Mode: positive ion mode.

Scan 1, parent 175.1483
* 55.055   25 C4H7+
* 69.070   33 C5H9+
* 81.070   80 C6H9+ (loss of C7H10)
* 95.085   34 C7H11+ (loss of C6H8)
* 105.070   164 C8H9+ (loss of C5H10)
* 107.086   35 C8H11+ (loss of C5H8)
* 119.086   334 C9H11+ (loss of C4H8)
* 130.065   247
* 133.101   547 C10H13+ (loss of C3H6)
* 134.104   24
* 147.117   141 C11H15+ (loss of C2H4)
* 151.937   29
* 153.051   25
* 157.065   24
* 175.148   1000 precursor
ID: Ion formula C13H19+; adduct and structure open. It comes off at 3.2 min.

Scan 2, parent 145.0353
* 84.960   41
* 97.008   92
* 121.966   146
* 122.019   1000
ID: Not annotated. It comes off at 3.2 min.

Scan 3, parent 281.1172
* 107.049   849 C7H7O+
* 133.065   249 C9H9O+
* 145.065   166 C10H9O+
* 159.081   40 C11H11O+
* 161.060   199 C10H9O2+
* 187.075   320 C12H11O2+ (loss of C6H6O)
* 235.111   35 C17H15O+ (loss of CH2O2)
* 239.107   87 C16H15O2+ (loss of C2H2O)
* 263.107   346 C18H15O2+ (loss of H2O)
* 281.117   1000 precursor
ID: Ion formula C18H17O3+; adduct and structure open. It comes off at 3.2 min.

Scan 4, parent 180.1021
* 56.965   141
* 64.978   11
* 76.052   10
* 97.099   10
* 97.991   55
* 110.097   20 C7H12N+ (loss of C3H2O2)
* 116.002   56
* 116.972   47
* 119.086   15 C9H11+ (loss of CH3NO2)
* 120.081   136 C8H10N+ (loss of C2H4O2)
* 121.066   12 C8H9O+ (loss of C2H5NO)
* 121.089   91 C8H11N+•
* 134.012   60
* 136.112   24 C9H14N+ (loss of CO2)
* 138.091   142 C8H12NO+ (loss of C2H2O)
* 139.988   12
* 140.069   19
* 152.185   11
* 156.969   46
* 162.091   64 C10H12NO+ (loss of H2O)
* 174.985   12
* 180.102   1000 precursor
ID: Ion formula C10H14NO2+; adduct and structure open. It comes off at 3.3 min.

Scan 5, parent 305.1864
* 95.086   93 C7H11+
* 108.081   42 C7H10N+
* 124.076   52 C7H10NO+
* 138.092   108 C8H12NO+
* 166.086   186 C9H12NO2+
* 180.102   1000 C10H14NO2+
* 181.105   52
* 245.165   132 C15H21N2O+ (loss of C2H4O2)
* 305.187   114 precursor
ID: Ion formula C17H25N2O3+; adduct and structure open. It comes off at 3.3 min.

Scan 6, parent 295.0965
* 174.884   16
* 207.080   19 C15H11O+ (loss of C3H4O3)
* 211.075   17 C14H11O2+ (loss of C4H4O2)
* 221.097   103 C16H13O+ (loss of C2H2O3)
* 225.091   205 C15H13O2+ (loss of C3H2O2)
* 227.851   16
* 249.091   133 C17H13O2+ (loss of CH2O2)
* 253.086   285 C16H13O3+ (loss of C2H2O)
* 267.102   224 C17H15O3+ (loss of CO)
* 277.085   85 C18H13O3+ (loss of H2O)
* 295.096   1000 precursor
ID: Ion formula C18H15O4+; adduct and structure open. It comes off at 3.4 min.

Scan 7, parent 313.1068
* 211.076   112 C14H11O2+
* 225.091   381 C15H13O2+ (loss of C3H4O3)
* 239.107   62 C16H15O2+ (loss of C2H2O3)
* 249.091   59 C17H13O2+ (loss of CH2O2 + H2O)
* 253.086   893 C16H13O3+ (loss of C2H4O2)
* 254.090   54
* 267.101   273 C17H15O3+ (loss of CH2O2)
* 271.097   59 C16H15O4+ (loss of C2H2O)
* 277.086   47 C18H13O3+ (loss of 2 H2O)
* 295.096   1000 C18H15O4+ (loss of H2O)
* 296.099   139
* 313.107   982 precursor
ID: Ion C18H17O5+, likely [M+H]+ of C18H16O5; structure open. It comes off at 3.4 min.

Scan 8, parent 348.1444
* 249.091   96 C17H13O2+ (loss of CH9NO4)
* 267.101   271 C17H15O3+ (loss of CH7NO3)
* 295.096   1000 C18H15O4+ (loss of 2 H2O + NH3)
* 296.099   110
* 313.106   115 C18H17O5+ (loss of H2O + NH3)
ID: Ion C18H22NO6+, likely [M+NH4]+ of C18H18O6; structure open. It comes off at 3.4 min.

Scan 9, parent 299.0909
* 107.049   1000 C7H7O+
* 239.070   226 C15H11O3+ (loss of C2H4O2)
* 253.086   276 C16H13O3+ (loss of CH2O2)
* 281.080   135 C17H13O4+ (loss of H2O)
ID: Ion formula C17H15O5+; adduct and structure open. It comes off at 3.5 min.

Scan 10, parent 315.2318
* 107.049   224 C7H7O+
* 123.044   133 C7H7O2+
* 133.065   1000 C9H9O+
* 134.068   82
* 149.059   159 C9H9O2+
* 165.055   82
* 279.101   116
* 297.112   135
ID: Ion formula C21H31O2+; adduct and structure open. It comes off at 3.6 min.

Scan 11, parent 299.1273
* 107.049   750 C7H7O+ from *Cc1cccc(O)c1
* 133.065   1000 C9H9O+
* 134.068   129
* 145.065   43 C10H9O+
* 263.106   119 C18H15O2+ (loss of 2 H2O)
* 281.118   100 C18H17O3+ (loss of H2O)
* 299.127   113 precursor
ID: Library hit: Enterolactone; C18H18O4; [M+H]+; O=C1OCC(Cc2cccc(O)c2)C1Cc1cccc(O)c1. Compound class: Furanoid lignans. It comes off at 3.6 min.

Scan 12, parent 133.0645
* 72.937   72
* 79.054   59 C6H7+ (loss of C3H2O)
* 91.054   215 C7H7+ (loss of C2H2O)
* 105.070   1000 C8H9+ (loss of CO)
* 133.065   994 precursor
ID: Ion formula C9H9O+; adduct and structure open. It comes off at 3.6 min.

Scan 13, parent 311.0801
* 68.050   66
* 92.049   58 C6H6N+
* 108.044   446 C6H6NO+
* 154.061   45 C6H8N3O2+
* 155.069   61
* 156.011   720 C6H6NO2S+
* 156.077   925 C6H10N3O2+
* 173.058   40
* 218.023   135 C6H8N3O4S+ (loss of C6H7N)
* 245.103   183 C12H13N4O2+ (loss of H2O2S)
* 311.080   1000 precursor
ID: Putatively Sulfadimethoxine (C12H14N4O4S, [M+H]+): COc1cc(NS(=O)(=O)c2ccc(N)cc2)nc(OC)n1 The spectrum does not separate it from Sulfadoxine (COc1ncnc(NS(=O)(=O)c2ccc(N)cc2)c1OC). Class: Benzenoids > Benzene and substituted derivatives. It comes off at 3.6 min.

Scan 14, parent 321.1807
* 83.086   253 C6H11+
* 108.081   503 C7H10N+
* 126.092   408 C7H12NO+
* 136.076   188 C8H10NO+
* 150.091   761 C9H12NO+
* 168.102   1000 C9H14NO2+
* 178.086   579 C10H12NO2+
* 196.096   239 C10H14NO3+
* 233.165   49 C14H21N2O+ (loss of C3H4O3)
* 275.175   377 C16H23N2O2+ (loss of CH2O2)
* 303.169   258
* 321.180   74 precursor
ID: Ion C17H25N2O4+, likely [M+H]+ of C17H24N2O4; structure open. It comes off at 3.7 min.

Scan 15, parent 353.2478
* 93.070   54 C7H9+
* 95.085   64 C7H11+
* 107.085   51 C8H11+
* 119.085   73 C9H11+
* 123.080   44 C8H11O+
* 145.101   61 C11H13+
* 157.101   72 C12H13+
* 159.117   83 C12H15+
* 171.117   44 C13H15+
* 173.133   49 C13H17+
* 183.116   57 C14H15+
* 211.148   77 C16H19+
* 225.165   68
* 293.228   65
* 317.227   72 C24H29+ (loss of 2 H2O)
* 331.215   46
* 335.237   269 C24H31O+ (loss of H2O)
* 341.117   46
* 353.248   1000 precursor
ID: Ion formula C24H33O2+; adduct and structure open. Class: Steroids and steroid derivatives. It comes off at 3.7 min.

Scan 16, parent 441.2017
* 145.028   246 C9H5O2+
* 177.055   1000 C10H9O3+ feruloyl acylium
* 178.058   55
* 248.128   49 C14H18NO3+ from *CCCCNC(=O)C=Cc1ccc(O)c(OC)c1
* 265.154   247 C14H21N2O3+ from *NCCCCNC(=O)C=Cc1ccc(O)c(OC)c1
ID: Level 2: Diferuloyl putrescine | C24H28N2O6 | [M+H]+ | COc1cc(C=CC(=O)NCCCCNC(=O)C=Cc2ccc(O)c(OC)c2)ccc1O. Class: Benzenoids > Phenols. It comes off at 3.8 min.

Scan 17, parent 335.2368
* 67.054   28 C5H7+
* 81.070   42 C6H9+
* 91.054   21 C7H7+
* 93.070   22 C7H9+
* 95.085   73 C7H11+
* 105.070   20 C8H9+
* 107.086   19 C8H11+
* 119.086   25 C9H11+
* 145.101   24 C11H13+
* 147.116   24 C11H15+
* 157.101   98 C12H13+
* 159.117   34 C12H15+
* 183.116   21 C14H15+
* 187.112   28 C13H15O+
* 197.132   24 C15H17+
* 209.133   82 C16H17+
* 211.148   30 C16H19+
* 213.164   69 C16H21+
* 218.829   21
* 221.133   33 C17H17+
* 223.148   29 C17H19+
* 237.164   19 C18H21+ (loss of C6H10O)
* 249.163   25 C19H21+ (loss of C5H10O)
* 261.163   26 C20H21+ (loss of C4H10O)
* 293.224   22
* 307.241   31 C23H31+ (loss of CO)
* 317.226   163 C24H29+ (loss of H2O)
* 335.237   1000 precursor
ID: Ion formula C24H31O+; adduct and structure open. Possibly formed in the source. It comes off at 3.9 min.

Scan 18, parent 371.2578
* 81.070   117 C6H9+
* 93.070   88 C7H9+
* 95.086   205 C7H11+
* 105.070   92 C8H9+
* 107.086   91 C8H11+
* 119.086   73 C9H11+
* 121.101   70 C9H13+
* 131.085   70 C10H11+
* 133.101   79 C10H13+
* 145.101   110 C11H13+
* 147.117   69 C11H15+
* 157.101   145 C12H13+
* 159.117   146 C12H15+
* 173.133   64 C13H17+
* 175.112   94 C12H15O+
* 183.117   65 C14H15+
* 185.132   93 C14H17+
* 197.132   110 C15H17+
* 199.148   87 C15H19+
* 211.148   135 C16H19+
* 213.163   72 C16H21+
* 225.164   87 C17H21+
* 311.199   73
* 317.227   67 C24H29+ (loss of 3 H2O)
* 335.237   273 C24H31O+ (loss of 2 H2O)
* 353.248   1000 C24H33O2+ (loss of H2O)
* 354.251   143
* 371.258   938 precursor
ID: Ion formula C24H35O3+; adduct and structure open. Class: Steroids and steroid derivatives. It comes off at 3.9 min.

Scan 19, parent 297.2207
* 79.054   40 C6H7+
* 81.070   51 C6H9+
* 93.070   52 C7H9+
* 105.070   123 C8H9+
* 107.086   120 C8H11+
* 109.101   41 C8H13+
* 119.086   47 C9H11+
* 131.086   59 C10H11+
* 133.101   54 C10H13+
* 135.116   36 C10H15+
* 145.101   114 C11H13+
* 147.117   69 C11H15+
* 157.101   48 C12H13+
* 159.116   104 C12H15+
* 169.101   62 C13H13+
* 171.118   50 C13H15+
* 173.096   47 C12H13O+
* 173.133   48 C13H17+
* 175.112   145 C12H15O+
* 177.127   48 C12H17O+
* 185.132   53 C14H17+
* 211.147   45 C16H19+ (loss of C5H10O)
* 223.149   46 C17H19+ (loss of C4H10O)
* 232.928   62
* 250.938   66
* 253.195   54 C19H25+ (loss of C2H4O)
* 279.211   261 C21H27+ (loss of H2O)
* 297.221   1000 precursor
ID: Ion formula C21H29O+; adduct and structure open. It comes off at 4.0 min.
Candidates, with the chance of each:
  Alfaxalone, CC(=O)C1CCC2C3CCC4CC(O)CCC4(C)C3C(=O)CC12C as [M+H-2H2O]+ 0.26
  CC(O)C1CCC2C3=CC=C4CC(O)CC(O)C4(C)C3CCC21C as [M+H-2H2O]+ 0.18
  CC(O)C1=CCC2C3CC=C4C(O)C(O)CCC4(C)C3CCC12C as [M+H-2H2O]+ 0.09
  16-Dehydropregnenolone, CC(=O)C1=CCC2C3CC=C4CC(O)CCC4(C)C3CCC12C as [M+H-H2O]+ 0.08
  CC(=O)C1CCC2C3=CC=C4C=CCCC4(C)C3CCC12C as [M+H]+ 0.06
  none of these 0.33

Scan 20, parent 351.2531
* 67.055   169 C5H7+
* 81.070   323 C6H9+
* 93.070   352 C7H9+
* 95.086   357 C7H11+
* 105.070   289 C8H9+
* 107.086   562 C8H11+
* 109.101   323 C8H13+
* 119.086   328 C9H11+
* 121.101   430 C9H13+
* 131.085   178 C10H11+
* 133.101   487 C10H13+
* 135.117   349 C10H15+
* 145.101   319 C11H13+
* 147.117   603 C11H15+
* 149.132   237 C11H17+
* 151.112   282 C10H15O+
* 157.101   223 C12H13+
* 159.117   458 C12H15+
* 161.132   251 C12H17+
* 171.117   181 C13H15+
* 173.132   225 C13H17+
* 175.112   202 C12H15O+
* 185.133   179 C14H17+
* 279.210   489
* 297.221   805 C21H29O+ (loss of 3 H2O)
* 315.232   1000 C21H31O2+ (loss of 2 H2O)
* 333.242   548 C21H33O3+ (loss of H2O)
* 351.255   415 precursor
ID: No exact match. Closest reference: aphidicolin, CC1(CO)C(O)CCC2(C)C1CCC1CC3CC12CCC3(O)CO ([M+H-H2O]+ 321.2424), shifted by +30.0106 (+CH2O). That gives C21H35O4+. The scaffold is a hypothesis. It comes off at 4.0 min.

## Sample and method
Organism: Rattus
Instrument: Q Exactive
Preparation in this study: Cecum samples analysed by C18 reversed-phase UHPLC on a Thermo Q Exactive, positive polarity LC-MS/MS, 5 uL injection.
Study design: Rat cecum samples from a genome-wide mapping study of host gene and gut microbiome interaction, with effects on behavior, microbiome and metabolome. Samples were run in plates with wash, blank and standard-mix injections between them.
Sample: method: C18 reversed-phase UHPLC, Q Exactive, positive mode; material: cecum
Data set: SEED - Rat Cecum
